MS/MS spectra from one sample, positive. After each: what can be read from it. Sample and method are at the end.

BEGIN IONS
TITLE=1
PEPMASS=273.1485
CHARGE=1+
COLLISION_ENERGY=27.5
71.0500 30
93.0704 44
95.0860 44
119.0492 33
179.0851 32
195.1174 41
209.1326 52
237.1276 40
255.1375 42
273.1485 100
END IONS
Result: Composition C17H21O3+; not identified further.
Annotated peaks: 71.0500 C4H7O+ | 93.0704 C7H9+ | 95.0860 C7H11+ | 119.0492 C8H7O+ | 179.0851 C14H11+ (loss of C3H10O3) | 195.1174 C15H15+ (loss of C2H6O3) | 209.1326 C16H17+ (loss of CH2O2 + H2O) | 237.1276 C17H17O+ (loss of 2 H2O) | 255.1375 C17H19O2+ (loss of H2O) | 273.1485 precursor

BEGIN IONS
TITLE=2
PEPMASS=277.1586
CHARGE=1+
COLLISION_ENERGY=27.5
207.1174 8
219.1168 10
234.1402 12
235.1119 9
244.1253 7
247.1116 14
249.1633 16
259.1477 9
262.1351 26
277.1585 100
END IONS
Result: Composition C20H21O+; not identified further.
Annotated peaks: 207.1174 C16H15+ (loss of C4H6O) | 219.1168 C17H15+ (loss of C3H6O) | 234.1402 C18H18+• | 235.1119 C17H15O+ (loss of C3H6) | 244.1253 C19H16+• | 247.1116 C18H15O+ (loss of C2H6) | 249.1633 C19H21+ (loss of CO) | 259.1477 C20H19+ (loss of H2O) | 262.1351 C19H18O+• | 277.1585 precursor

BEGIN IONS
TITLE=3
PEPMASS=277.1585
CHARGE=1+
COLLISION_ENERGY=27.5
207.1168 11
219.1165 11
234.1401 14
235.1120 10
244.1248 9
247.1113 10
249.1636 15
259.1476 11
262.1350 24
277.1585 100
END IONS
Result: Composition C20H21O+; not identified further.
Annotated peaks: 207.1168 C16H15+ (loss of C4H6O) | 219.1165 C17H15+ (loss of C3H6O) | 234.1401 C18H18+• | 235.1120 C17H15O+ (loss of C3H6) | 244.1248 C19H16+• | 247.1113 C18H15O+ (loss of C2H6) | 249.1636 C19H21+ (loss of CO) | 259.1476 C20H19+ (loss of H2O) | 262.1350 C19H18O+• | 277.1585 precursor

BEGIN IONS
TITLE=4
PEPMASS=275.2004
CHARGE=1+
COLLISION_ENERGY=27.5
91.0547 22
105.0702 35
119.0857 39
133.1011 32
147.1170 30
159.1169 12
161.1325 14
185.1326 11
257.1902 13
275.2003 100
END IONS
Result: Composition C18H27O2+; not identified further. Likely class: Fatty Acyls.
Annotated peaks: 91.0547 C7H7+ | 105.0702 C8H9+ | 119.0857 C9H11+ | 133.1011 C10H13+ | 147.1170 C11H15+ | 159.1169 C12H15+ | 161.1325 C12H17+ | 185.1326 C14H17+ (loss of C4H10O2) | 257.1902 C18H25O+ (loss of H2O) | 275.2003 precursor

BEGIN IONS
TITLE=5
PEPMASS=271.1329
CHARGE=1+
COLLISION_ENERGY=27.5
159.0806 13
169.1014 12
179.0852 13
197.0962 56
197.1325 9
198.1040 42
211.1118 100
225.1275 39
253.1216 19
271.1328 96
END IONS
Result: Composition C17H19O3+; not identified further.
Annotated peaks: 159.0806 C11H11O+ | 169.1014 C13H13+ | 179.0852 C14H11+ (loss of C3H8O3) | 197.0962 C14H13O+ (loss of C3H6O2) | 197.1325 C15H17+ (loss of C2H2O3) | 198.1040 C14H14O+• | 211.1118 C15H15O+ (loss of C2H4O2) | 225.1275 C16H17O+ (loss of CH2O2) | 253.1216 C17H17O2+ (loss of H2O) | 271.1328 precursor

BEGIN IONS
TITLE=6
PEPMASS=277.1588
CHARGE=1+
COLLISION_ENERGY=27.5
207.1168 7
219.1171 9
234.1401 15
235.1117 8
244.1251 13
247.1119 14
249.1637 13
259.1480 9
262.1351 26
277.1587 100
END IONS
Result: Composition C20H21O+; not identified further.
Annotated peaks: 207.1168 C16H15+ (loss of C4H6O) | 219.1171 C17H15+ (loss of C3H6O) | 234.1401 C18H18+• | 235.1117 C17H15O+ (loss of C3H6) | 244.1251 C19H16+• | 247.1119 C18H15O+ (loss of C2H6) | 249.1637 C19H21+ (loss of CO) | 259.1480 C20H19+ (loss of H2O) | 262.1351 C19H18O+• | 277.1587 precursor

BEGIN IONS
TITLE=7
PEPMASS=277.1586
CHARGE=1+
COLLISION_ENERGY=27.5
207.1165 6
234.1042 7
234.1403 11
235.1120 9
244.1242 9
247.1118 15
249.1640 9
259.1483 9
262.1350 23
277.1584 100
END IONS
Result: Composition C20H21O+; not identified further.
Annotated peaks: 207.1165 C16H15+ (loss of C4H6O) | 234.1042 C17H14O+• | 234.1403 C18H18+• | 235.1120 C17H15O+ (loss of C3H6) | 244.1242 C19H16+• | 247.1118 C18H15O+ (loss of C2H6) | 249.1640 C19H21+ (loss of CO) | 259.1483 C20H19+ (loss of H2O) | 262.1350 C19H18O+• | 277.1584 precursor

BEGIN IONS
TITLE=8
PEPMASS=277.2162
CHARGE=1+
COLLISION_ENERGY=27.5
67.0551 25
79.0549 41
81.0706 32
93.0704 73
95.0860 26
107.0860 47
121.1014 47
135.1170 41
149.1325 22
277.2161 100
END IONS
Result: Composition C18H29O2+; not identified further.
Annotated peaks: 67.0551 C5H7+ | 79.0549 C6H7+ | 81.0706 C6H9+ | 93.0704 C7H9+ | 95.0860 C7H11+ | 107.0860 C8H11+ | 121.1014 C9H13+ | 135.1170 C10H15+ | 149.1325 C11H17+ | 277.2161 precursor

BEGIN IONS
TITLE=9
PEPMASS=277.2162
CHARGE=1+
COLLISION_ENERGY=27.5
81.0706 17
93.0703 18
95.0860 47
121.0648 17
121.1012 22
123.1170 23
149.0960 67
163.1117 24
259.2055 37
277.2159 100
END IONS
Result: Composition C18H29O2+; not identified further.
Annotated peaks: 81.0706 C6H9+ | 93.0703 C7H9+ | 95.0860 C7H11+ | 121.0648 C8H9O+ | 121.1012 C9H13+ | 123.1170 C9H15+ | 149.0960 C10H13O+ | 163.1117 C11H15O+ | 259.2055 C18H27O+ (loss of H2O) | 277.2159 precursor

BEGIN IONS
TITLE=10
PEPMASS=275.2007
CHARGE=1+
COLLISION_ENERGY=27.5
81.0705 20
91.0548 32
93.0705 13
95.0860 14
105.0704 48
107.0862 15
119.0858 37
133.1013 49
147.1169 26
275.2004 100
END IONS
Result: Composition C18H27O2+; not identified further. Likely class: Fatty Acyls.
Annotated peaks: 81.0705 C6H9+ | 91.0548 C7H7+ | 93.0705 C7H9+ | 95.0860 C7H11+ | 105.0704 C8H9+ | 107.0862 C8H11+ | 119.0858 C9H11+ | 133.1013 C10H13+ | 147.1169 C11H15+ | 275.2004 precursor

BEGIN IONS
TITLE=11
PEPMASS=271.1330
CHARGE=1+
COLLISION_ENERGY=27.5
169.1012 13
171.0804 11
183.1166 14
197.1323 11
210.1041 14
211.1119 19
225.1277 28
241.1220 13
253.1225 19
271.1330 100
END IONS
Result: Composition C17H19O3+; not identified further.
Annotated peaks: 169.1012 C13H13+ | 171.0804 C12H11O+ | 183.1166 C14H15+ (loss of C3H4O3) | 197.1323 C15H17+ (loss of C2H2O3) | 210.1041 C15H14O+• | 211.1119 C15H15O+ (loss of C2H4O2) | 225.1277 C16H17O+ (loss of CH2O2) | 241.1220 C16H17O2+ (loss of CH2O) | 253.1225 C17H17O2+ (loss of H2O) | 271.1330 precursor

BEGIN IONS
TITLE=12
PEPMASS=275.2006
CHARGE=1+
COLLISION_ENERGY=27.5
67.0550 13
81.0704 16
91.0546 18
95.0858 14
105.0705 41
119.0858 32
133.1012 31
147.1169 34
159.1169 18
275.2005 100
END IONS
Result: Composition C18H27O2+; not identified further. Likely class: Fatty Acyls.
Annotated peaks: 67.0550 C5H7+ | 81.0704 C6H9+ | 91.0546 C7H7+ | 95.0858 C7H11+ | 105.0705 C8H9+ | 119.0858 C9H11+ | 133.1012 C10H13+ | 147.1169 C11H15+ | 159.1169 C12H15+ | 275.2005 precursor

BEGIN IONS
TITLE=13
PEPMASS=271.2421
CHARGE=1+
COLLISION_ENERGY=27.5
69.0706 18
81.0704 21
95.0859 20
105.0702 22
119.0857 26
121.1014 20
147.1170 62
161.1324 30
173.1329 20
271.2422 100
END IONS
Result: Composition C20H31+; not identified further.
Annotated peaks: 69.0706 C5H9+ | 81.0704 C6H9+ | 95.0859 C7H11+ | 105.0702 C8H9+ | 119.0857 C9H11+ | 121.1014 C9H13+ | 147.1170 C11H15+ | 161.1324 C12H17+ | 173.1329 C13H17+ (loss of C7H14) | 271.2422 precursor

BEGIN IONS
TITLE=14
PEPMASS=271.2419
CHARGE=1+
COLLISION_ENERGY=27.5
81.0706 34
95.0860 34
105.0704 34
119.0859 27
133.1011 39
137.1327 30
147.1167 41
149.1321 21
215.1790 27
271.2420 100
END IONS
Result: Composition C20H31+; not identified further.
Annotated peaks: 81.0706 C6H9+ | 95.0860 C7H11+ | 105.0704 C8H9+ | 119.0859 C9H11+ | 133.1011 C10H13+ | 137.1327 C10H17+ | 147.1167 C11H15+ | 149.1321 C11H17+ | 215.1790 C16H23+ (loss of C4H8) | 271.2420 precursor

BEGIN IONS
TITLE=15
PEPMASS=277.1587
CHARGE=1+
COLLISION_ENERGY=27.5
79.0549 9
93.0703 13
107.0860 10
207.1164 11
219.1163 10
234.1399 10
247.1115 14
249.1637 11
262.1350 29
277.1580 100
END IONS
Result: Level 4: C20H21O+.
Annotated peaks: 79.0549 C6H7+ | 93.0703 C7H9+ | 107.0860 C8H11+ | 207.1164 C16H15+ (loss of C4H6O) | 219.1163 C17H15+ (loss of C3H6O) | 234.1399 C18H18+• | 247.1115 C18H15O+ (loss of C2H6) | 249.1637 C19H21+ (loss of CO) | 262.1350 C19H18O+• | 277.1580 precursor

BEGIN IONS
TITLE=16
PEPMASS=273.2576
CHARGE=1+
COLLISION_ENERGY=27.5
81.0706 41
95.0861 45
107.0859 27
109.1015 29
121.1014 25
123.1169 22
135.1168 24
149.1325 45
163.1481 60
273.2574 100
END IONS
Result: Composition C20H33+; not identified further.
Annotated peaks: 81.0706 C6H9+ | 95.0861 C7H11+ | 107.0859 C8H11+ | 109.1015 C8H13+ | 121.1014 C9H13+ | 123.1169 C9H15+ | 135.1168 C10H15+ | 149.1325 C11H17+ | 163.1481 C12H19+ | 273.2574 precursor

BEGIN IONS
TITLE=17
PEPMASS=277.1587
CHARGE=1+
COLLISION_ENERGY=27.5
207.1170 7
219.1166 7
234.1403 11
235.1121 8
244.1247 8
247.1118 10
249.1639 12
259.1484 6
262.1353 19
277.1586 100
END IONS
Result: Composition C20H21O+; not identified further.
Annotated peaks: 207.1170 C16H15+ (loss of C4H6O) | 219.1166 C17H15+ (loss of C3H6O) | 234.1403 C18H18+• | 235.1121 C17H15O+ (loss of C3H6) | 244.1247 C19H16+• | 247.1118 C18H15O+ (loss of C2H6) | 249.1639 C19H21+ (loss of CO) | 259.1484 C20H19+ (loss of H2O) | 262.1353 C19H18O+• | 277.1586 precursor

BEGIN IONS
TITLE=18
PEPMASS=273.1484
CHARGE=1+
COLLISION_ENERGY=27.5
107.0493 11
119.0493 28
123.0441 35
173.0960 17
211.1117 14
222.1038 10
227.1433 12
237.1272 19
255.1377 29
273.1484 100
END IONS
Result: Composition C17H21O3+; not identified further.
Annotated peaks: 107.0493 C7H7O+ | 119.0493 C8H7O+ | 123.0441 C7H7O2+ | 173.0960 C12H13O+ | 211.1117 C15H15O+ (loss of C2H6O2) | 222.1038 C16H14O+• | 227.1433 C16H19O+ (loss of CH2O2) | 237.1272 C17H17O+ (loss of 2 H2O) | 255.1377 C17H19O2+ (loss of H2O) | 273.1484 precursor

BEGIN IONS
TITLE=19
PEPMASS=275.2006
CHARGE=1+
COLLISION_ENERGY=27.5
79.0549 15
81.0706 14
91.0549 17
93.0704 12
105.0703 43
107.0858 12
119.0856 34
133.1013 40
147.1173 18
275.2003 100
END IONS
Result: Composition C18H27O2+; not identified further. Likely class: Fatty Acyls.
Annotated peaks: 79.0549 C6H7+ | 81.0706 C6H9+ | 91.0549 C7H7+ | 93.0704 C7H9+ | 105.0703 C8H9+ | 107.0858 C8H11+ | 119.0856 C9H11+ | 133.1013 C10H13+ | 147.1173 C11H15+ | 275.2003 precursor

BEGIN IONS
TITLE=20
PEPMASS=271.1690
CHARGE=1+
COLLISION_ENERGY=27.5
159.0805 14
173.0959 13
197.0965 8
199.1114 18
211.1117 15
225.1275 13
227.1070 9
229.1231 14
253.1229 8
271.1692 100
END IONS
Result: Composition C18H23O2+; not identified further.
Annotated peaks: 159.0805 C11H11O+ | 173.0959 C12H13O+ (loss of C6H10O) | 197.0965 C14H13O+ (loss of C4H10O) | 199.1114 C14H15O+ (loss of C4H8O) | 211.1117 C15H15O+ (loss of C3H8O) | 225.1275 C16H17O+ (loss of C2H6O) | 227.1070 C15H15O2+ (loss of C3H8) | 229.1231 C15H17O2+ (loss of C3H6) | 271.1692 precursor

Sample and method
Species named by the depositors: Taxus wallichiana var. chinensis
MS platform: Q Exactive
Data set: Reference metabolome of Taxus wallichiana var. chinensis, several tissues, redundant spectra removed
